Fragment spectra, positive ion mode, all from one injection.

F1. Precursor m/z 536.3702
147.066 62 <C6H11O4+> / 149.045 146 / 155.010 47 <C3H8O5P+> / 223.064 47 / 281.052 325 / 299.062 210 / 326.965 58 / 344.980 67 / 364.358 107 <C24H46NO+> / 395.352 999 <C25H47O3+> / 415.038 109 / 417.857 74
What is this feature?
Fragments are those of a lysophosphatidylethanolamine. Mass fits LPE 22:1, C27H54NO7P, as [M+H]+. RT 1813 s.

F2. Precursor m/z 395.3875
95.085 390 <C7H11+> / 97.101 534 <C7H13+> / 109.101 999 <C8H13+> / 111.117 620 <C8H15+> / 123.117 656 <C9H15+> / 125.133 255 <C9H17+> / 127.112 172 <C8H15O+> / 137.133 461 <C10H17+> / 149.133 241 <C11H17+> / 151.148 613 <C11H19+> / 165.164 233 <C12H21+> / 179.180 110 <C13H23+> / 191.180 247 <C14H23+> / 193.196 115 <C14H25+>
Which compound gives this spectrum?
C26H51O2+; most likely C26H50O2 as [M+H]+. No structure assigned. RT 1837 s.

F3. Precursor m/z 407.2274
109.101 46 <C8H13+> / 111.117 701 <C8H15+> / 123.117 48 <C9H15+> / 136.973 999 <C3H5O2S2+> / 164.968 142 <C4H5O3S2+> / 182.978 211 <C4H7O4S2+>
Which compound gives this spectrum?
C20H39O4S2+; most likely C20H38O4S2 as [M+H]+. No structure assigned. RT 1860 s.
Structure candidates for C20H38O4S2 [M+H]+, most likely first: CCCCC(CC)COC(=O)CSSCC(=O)OCC(CC)CCCC (0.26) | CC(C)CCCCCOC(=O)CSSCC(=O)OCCCCCC(C)C (0.12) | octyl 2-[(2-octoxy-2-oxoethyl)disulfanyl]acetate, CCCCCCCCOC(=O)CSSCC(=O)OCCCCCCCC (0.06) | none of these (0.56)

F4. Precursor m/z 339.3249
95.085 395 <C7H11+> / 97.101 232 <C7H13+> / 109.101 306 <C8H13+> / 111.117 118 <C8H15+> / 121.101 109 <C9H13+> / 123.117 224 <C9H15+> / 127.112 61 <C8H15O+> / 135.117 134 <C10H15+> / 137.133 87 <C10H17+> / 149.133 94 <C11H17+> / 163.148 58 <C12H19+> / 303.305 113 <C22H39+ (2 H2O lost)> / 321.314 100 <C22H41O+ (H2O lost)> / 339.325 999 <C22H43O2+ precursor>
Identity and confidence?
C22H43O2+; most likely C22H42O2 as [M+H]+. No structure assigned. RT 1872 s.

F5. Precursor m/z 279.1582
105.916 97 / 111.080 97 <C7H11O+> / 121.101 139 <C9H13+> / 123.118 100 / 140.087 93 / 148.098 101 / 149.023 999 <C8H5O3+> / 167.145 101 / 232.937 90 / 261.220 151 / 261.255 105
What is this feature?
C16H23O4+; most likely C16H22O4 as [M+H]+. No structure assigned. Likely class: Benzene and substituted derivatives. RT 1874 s.
Structure candidates for C16H22O4 [M+H]+, most likely first: Dibutyl phthalate, CCCCOC(=O)c1ccccc1C(=O)OCCCC (0.30) | Octyl hydrogen phthalate, CCCCCCCCOC(=O)c1ccccc1C(=O)O (0.03) | none of these (0.67)

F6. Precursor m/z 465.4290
95.085 241 <C7H11+> / 97.101 189 <C7H13+> / 109.101 572 <C8H13+> / 111.081 142 <C7H11O+> / 111.117 193 <C8H15+> / 123.117 388 <C9H15+> / 125.000 220 / 125.133 117 <C9H17+> / 137.133 228 <C10H17+> / 151.148 369 <C11H19+> / 163.148 169 <C12H19+> / 184.073 207 / 429.409 147 <C30H53O+ (2 H2O lost)> / 447.420 999 <C30H55O2+ (H2O lost)>
What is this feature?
Composition C30H57O3+; not identified further. RT 1879 s.

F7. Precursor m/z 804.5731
95.085 60 <C7H11+> / 102.055 115 <C4H8NO2+> / 184.073 661 <C5H15NO4P+> / 265.253 58 <C18H33O+> / 361.026 44 / 605.551 999 <C39H73O4+> / 804.561 58
What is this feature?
C43H83NO10P+; most likely C43H82NO10P as [M+H]+. No structure assigned. RT 1881 s.
Structure candidates for C43H82NO10P [M+H]+, most likely first: CCCCCCCCC=CCCCCCCCC(=O)OC(COC(=O)CCCCCCCCCCCCCCCCC)COP(=O)(O)OCCNCC(=O)O (0.30) | PT(18:0/18:1(9Z)), CCCCCCCCC=CCCCCCCCC(=O)OC(COC(=O)CCCCCCCCCCCCCCCCC)COP(=O)(O)OC(C)C(N)C(=O)O (0.11) | CCCCCCCCC=CCCCCCCCC(=O)OC(COC(=O)CCCCCCCCCCCCCCCCC)COP(=O)(O)OCC(NC)C(=O)O (0.03) | none of these (0.56)

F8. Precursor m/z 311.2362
97.101 24 <C7H13+> / 109.101 29 <C8H13+> / 111.117 18 <C8H15+> / 123.117 23 <C9H15+> / 128.953 21 / 135.117 14 <C10H15+> / 137.133 17 <C10H17+> / 149.133 14 <C11H17+> / 237.109 15 / 252.207 13 / 268.952 20 / 293.228 81 <C22H29+ (H2O lost)> / 294.285 14 / 311.237 999 <C22H31O+ precursor>
Best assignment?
Composition C22H31O+; not identified further. RT 1883 s.
Structure candidates, most likely first: CC(=CC=O)C=C1C=C(C=CC2=C(C)CCCC2(C)C)CCC1 as [M+H]+ (0.15) | CC(C=CC1=C(C)CCCC1(C)C)=CC=C1CCC(C=O)=C1C as [M+H]+ (0.09) | CC(C=CC1=C(C)CCCC1(C)C)=C1C=CCC(=CC=O)CC1 as [M+H]+ (0.07) | CC12CCC(O)CC1CCC1C2CCC23CC=CC(=O)C2CCC13 as [M+H-H2O]+ (0.05) | none of these (0.64)

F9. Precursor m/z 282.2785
95.085 75 <C7H11+> / 97.101 122 <C7H13+> / 100.076 58 <C5H10NO+> / 109.101 68 <C8H13+> / 111.117 89 <C8H15+> / 114.091 94 <C6H12NO+> / 121.101 69 <C9H13+> / 128.107 77 <C7H14NO+> / 135.117 109 <C10H15+> / 149.133 98 <C11H17+> / 163.148 66 / 247.243 361 <C18H31+ (H2O + NH3 lost)> / 265.253 310 <C18H33O+ (NH3 lost)> / 282.280 999 <C18H36NO+ precursor>
Identity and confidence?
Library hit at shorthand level: FA 18:1 amide | C18H35NO | [M+H]+. RT 1931 s.

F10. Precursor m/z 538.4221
104.107 999 <C5H14NO+> / 184.073 218 <C5H15NO4P+> / 478.865 43 / 538.422 618 <C28H61NO6P+ precursor>
Which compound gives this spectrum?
C28H61NO6P+; most likely C28H60NO6P as [M+H]+. No structure assigned. RT 1932 s.

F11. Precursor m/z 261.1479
107.048 188 <C7H7O+> / 109.102 177 <C8H13+> / 121.101 180 <C9H13+> / 135.081 999 <C9H11O+> / 173.863 142
Best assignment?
Composition C16H21O3+; not identified further. RT 1958 s.

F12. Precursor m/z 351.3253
95.085 510 <C7H11+> / 97.101 288 <C7H13+> / 109.101 550 <C8H13+> / 113.060 411 <C6H9O2+> / 123.117 587 <C9H15+> / 137.133 829 <C10H17+> / 141.091 395 <C8H13O2+> / 151.148 363 <C11H19+> / 165.128 229 <C11H17O+> / 183.138 999 <C11H19O2+> / 207.175 259 <C14H23O+> / 249.221 265 <C17H29O+> / 333.315 521 <C23H41O+ (H2O lost)> / 351.325 656 <C23H43O2+ precursor>
Best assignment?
Composition C23H43O2+; not identified further. RT 2021 s.

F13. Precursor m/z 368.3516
282.316 279 <C19H40N+ (C4H6O2 lost)> / 298.311 710 <C19H40NO+ (C4H6O lost)> / 310.311 213 <C20H40NO+ (C3H6O lost)> / 340.358 97 <C22H46NO+ (CO lost)> / 350.341 54 <C23H44NO+ (H2O lost)> / 368.353 999 <C23H46NO2+ precursor>
Annotation?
Composition C23H46NO2+; not identified further. RT 2023 s.

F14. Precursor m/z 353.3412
95.085 310 <C7H11+> / 97.101 405 <C7H13+> / 107.085 159 <C8H11+> / 109.101 999 <C8H13+> / 111.117 342 <C8H15+> / 121.102 247 <C9H13+> / 123.117 574 <C9H15+> / 125.096 229 <C8H13O+> / 128.954 107 / 135.117 118 <C10H15+> / 137.133 233 <C10H17+> / 149.133 510 <C11H17+> / 151.149 319 <C11H19+> / 191.180 189 <C14H23+>
Best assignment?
C23H45O2+; most likely C23H44O2 as [M+H]+. No structure assigned. RT 2032 s.

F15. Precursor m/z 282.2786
95.085 74 <C7H11+> / 97.101 118 <C7H13+> / 109.101 66 <C8H13+> / 111.117 88 <C8H15+> / 114.091 97 <C6H12NO+> / 121.101 61 <C9H13+> / 128.107 80 <C7H14NO+> / 135.117 106 <C10H15+> / 142.123 60 <C8H16NO+> / 149.133 98 <C11H17+> / 163.148 66 / 247.242 338 <C18H31+ (H2O + NH3 lost)> / 265.253 322 <C18H33O+ (NH3 lost)> / 282.279 999 <C18H36NO+ precursor>
Identity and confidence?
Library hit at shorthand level: FA 18:1 amide | C18H35NO | [M+H]+. Double-bond position and branching are not determined. RT 2114 s.

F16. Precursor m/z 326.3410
153.070 11 / 164.921 9 / 224.979 7 / 229.102 6 / 233.037 7 / 266.990 15 / 284.295 121 <C18H38NO+ (C3H6 lost)> / 326.342 999 <C21H44NO+ precursor>
What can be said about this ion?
Composition C21H44NO+; not identified further. RT 2125 s.
Structure candidates for C21H43NO [M+H]+, most likely first: N-propan-2-yloctadecanamide, CCCCCCCCCCCCCCCCCC(=O)NC(C)C (0.11) | 16-methyl-N-propan-2-ylheptadecanamide, CC(C)CCCCCCCCCCCCCCC(=O)NC(C)C (0.04) | none of these (0.85)

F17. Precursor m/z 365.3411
95.085 524 <C7H11+> / 97.101 334 <C7H13+> / 109.101 795 <C8H13+> / 113.060 999 <C6H9O2+> / 123.081 390 <C8H11O+> / 123.117 895 <C9H15+> / 127.076 373 <C7H11O2+> / 137.096 475 <C9H13O+> / 137.133 687 <C10H17+> / 151.112 271 <C10H15O+> / 151.149 800 <C11H19+> / 155.107 361 <C9H15O2+> / 165.164 271 <C12H21+> / 347.330 303 <C24H43O+ (H2O lost)>
Annotation?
Composition C24H45O2+; not identified further. RT 2157 s.

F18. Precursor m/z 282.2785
95.085 160 <C7H11+> / 97.101 277 <C7H13+> / 100.076 122 <C5H10NO+> / 109.101 142 <C8H13+> / 111.117 198 <C8H15+> / 114.091 195 <C6H12NO+> / 121.101 163 <C9H13+> / 128.107 153 <C7H14NO+> / 135.117 227 <C10H15+> / 149.133 196 <C11H17+> / 163.148 133 / 247.242 502 <C18H31+ (H2O + NH3 lost)> / 265.253 381 <C18H33O+ (NH3 lost)> / 282.280 999 <C18H36NO+ precursor>
What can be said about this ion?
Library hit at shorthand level: FA 18:1 amide | C18H35NO | [M+H]+. Double-bond position and branching are not determined. RT 2178 s.

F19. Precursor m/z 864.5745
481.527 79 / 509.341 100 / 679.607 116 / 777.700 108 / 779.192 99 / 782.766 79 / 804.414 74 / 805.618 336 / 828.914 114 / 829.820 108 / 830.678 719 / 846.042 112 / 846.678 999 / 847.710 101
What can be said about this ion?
Unknown. RT 2185 s.

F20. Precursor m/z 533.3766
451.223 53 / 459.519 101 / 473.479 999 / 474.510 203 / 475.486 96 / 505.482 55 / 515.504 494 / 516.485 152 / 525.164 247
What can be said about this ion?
No confident match or formula. RT 2232 s.

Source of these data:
Species: Homo sapiens
Acquired on: LTQ Orbitrap Velos
Study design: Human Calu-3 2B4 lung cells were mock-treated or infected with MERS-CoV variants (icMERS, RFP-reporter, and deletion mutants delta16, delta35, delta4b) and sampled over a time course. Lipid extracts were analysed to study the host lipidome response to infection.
Time: 0 hours
Material: Calu-3 2B4 cells
Method: lipidomics, positive mode
Treatment: mock infection
Project: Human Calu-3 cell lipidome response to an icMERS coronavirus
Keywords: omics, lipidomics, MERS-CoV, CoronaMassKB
